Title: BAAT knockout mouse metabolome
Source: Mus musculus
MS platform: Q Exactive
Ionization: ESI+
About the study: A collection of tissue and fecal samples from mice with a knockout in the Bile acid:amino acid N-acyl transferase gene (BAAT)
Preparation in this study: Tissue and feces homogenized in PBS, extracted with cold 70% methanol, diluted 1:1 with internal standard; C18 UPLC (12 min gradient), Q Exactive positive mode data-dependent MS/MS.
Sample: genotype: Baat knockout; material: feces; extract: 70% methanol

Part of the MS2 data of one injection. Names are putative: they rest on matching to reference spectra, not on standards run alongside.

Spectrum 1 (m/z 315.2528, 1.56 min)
[55.0544,13] "C4H7+";
[69.0699,36] "C5H9+";
[81.0698,25] "C6H9+";
[93.0699,25] "C7H9+";
[95.0855,14] "C7H11+";
[97.1010,17] "C7H13+";
[121.1011,46] "C9H13+";
[139.1117,60] "C9H15O+";
[203.1277,100] "C10H19O4+";
[259.1902,41] "C14H27O4+ (C4H8 lost)"
Interpretation: Level 2: Dibutyl sebacate | C18H34O4 | [M+H]+ | CCCCOC(=O)CCCCCCCCC(=O)OCCCC

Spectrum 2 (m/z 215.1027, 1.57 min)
[55.0180,4] "C3H3O+";
[55.0544,5] "C4H7+";
[70.0651,41] "C4H8N+";
[72.0808,25] "C4H10N+";
[100.0393,6] "C4H6NO2+";
[114.0550,5] "C5H8NO2+";
[116.0705,43] "C5H10NO2+ (C4H5NO2 lost)";
[124.0761,8] "C7H10NO+ (C2H5NO3 lost)";
[170.0815,7] "C8H12NO3+ (CH3NO lost)";
[198.0761,100] "C9H12NO4+ (NH3 lost)"
Interpretation: C9H15N2O4+; most likely C9H14N2O4 as [M+H]+. No structure assigned. Class: Carboxylic acids and derivatives. (p = 0.98).
Structure candidates for C9H14N2O4 [M+H]+, most likely first: 18% NC(=O)CCC(=O)N1CCCC1C(=O)O (in silico); 82% something else

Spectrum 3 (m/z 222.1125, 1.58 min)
[58.0653,54] "C3H8N+";
[59.0730,9];
[91.0626,6];
[107.0491,12] "C7H7O+";
[118.0415,17] "C8H6O+•";
[119.0492,56] "C8H7O+";
[135.0441,37] "C8H7O2+ (C4H9NO lost)";
[163.0388,13] "C9H7O3+ (C3H9N lost)";
[178.1226,37] "C11H16NO+ (CO2 lost)";
[222.1120,100] "C12H16NO3+ precursor"
Interpretation: The ion is C12H16NO3+. (p = 1.00)

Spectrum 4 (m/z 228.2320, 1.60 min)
[55.9345,5];
[57.0701,13] "C4H9+";
[70.0652,16] "C4H8N+";
[86.0964,5] "C5H12N+";
[91.0597,3];
[102.0909,3] "C5H12NO+";
[181.9497,3];
[186.9555,4];
[210.1477,3];
[228.2322,100] "C14H30NO+ precursor"
Interpretation: C14H30NO+; most likely C14H29NO as [M+H]+. No structure assigned. (p = 0.95).
Structure candidates for C14H29NO [M+H]+, most likely first: 48% Tetradecanamide, CCCCCCCCCCCCCC(N)=O; 4% 4-decylmorpholine, CCCCCCCCCCN1CCOCC1; 48% something else

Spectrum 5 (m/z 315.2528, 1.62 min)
[55.0544,13] "C4H7+";
[69.0699,36] "C5H9+";
[81.0698,28] "C6H9+";
[93.0699,26] "C7H9+";
[95.0854,12] "C7H11+";
[97.1011,17] "C7H13+";
[121.1011,54] "C9H13+";
[139.1117,57] "C9H15O+";
[203.1277,100] "C10H19O4+";
[259.1902,40] "C14H27O4+ (C4H8 lost)"
Interpretation: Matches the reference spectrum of Dibutyl sebacate. Formula C18H34O4, ion [M+H]+, structure CCCCOC(=O)CCCCCCCCC(=O)OCCCC. Class: Lipids and lipid-like molecules / Fatty Acyls.

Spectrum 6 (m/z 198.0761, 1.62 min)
[53.9393,3];
[55.0181,8] "C3H3O+";
[70.0651,45] "C4H8N+";
[81.0698,2] "C6H9+";
[114.0550,15] "C5H8NO2+ (C4H4O2 lost)";
[116.0706,7] "C5H10NO2+ (C4H2O2 lost)";
[124.0758,17] "C7H10NO+ (C2H2O3 lost)";
[152.0709,9] "C8H10NO2+ (CH2O2 lost)";
[170.0814,18] "C8H12NO3+ (CO lost)";
[198.0760,100] "C9H12NO4+ precursor"
Interpretation: The ion is C9H12NO4+. Class: Carboxylic acids and derivatives. (p = 1.00)

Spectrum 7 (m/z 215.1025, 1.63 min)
[55.0180,3];
[70.0651,30] "C4H8N+";
[72.0807,14] "C4H10N+";
[100.0391,4] "C4H6NO2+";
[114.0547,6] "C5H8NO2+";
[116.0706,27] "C5H10NO2+ (C4H5NO2 lost)";
[124.0757,8] "C7H10NO+ (C2H5NO3 lost)";
[152.0705,3];
[170.0811,7] "C8H12NO3+ (CH3NO lost)";
[198.0761,100] "C9H12NO4+ (NH3 lost)"
Interpretation: C9H15N2O4+; most likely C9H14N2O4 as [M+H]+. No structure assigned. Class: Carboxylic acids and derivatives. (p = 0.99).
Structure candidates for C9H14N2O4 [M+H]+, most likely first: 22% NC(=O)CCC(=O)N1CCCC1C(=O)O (in silico); 78% something else

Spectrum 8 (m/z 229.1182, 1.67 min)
[70.0651,61] "C4H8N+";
[86.0599,17] "C4H8NO+";
[112.0756,17] "C6H10NO+";
[114.0549,27] "C5H8NO2+";
[116.0704,29] "C5H10NO2+";
[183.0769,15] "C8H11N2O3+ (C2H6O lost)";
[184.0968,88] "C9H14NO3+ (CH3NO lost)";
[205.9271,16];
[212.0915,100] "C10H14NO4+ (NH3 lost)";
[229.1190,17] "C10H17N2O4+ precursor"
Interpretation: The ion is C10H17N2O4+. Class: Carboxylic acids and derivatives. (p = 1.00)
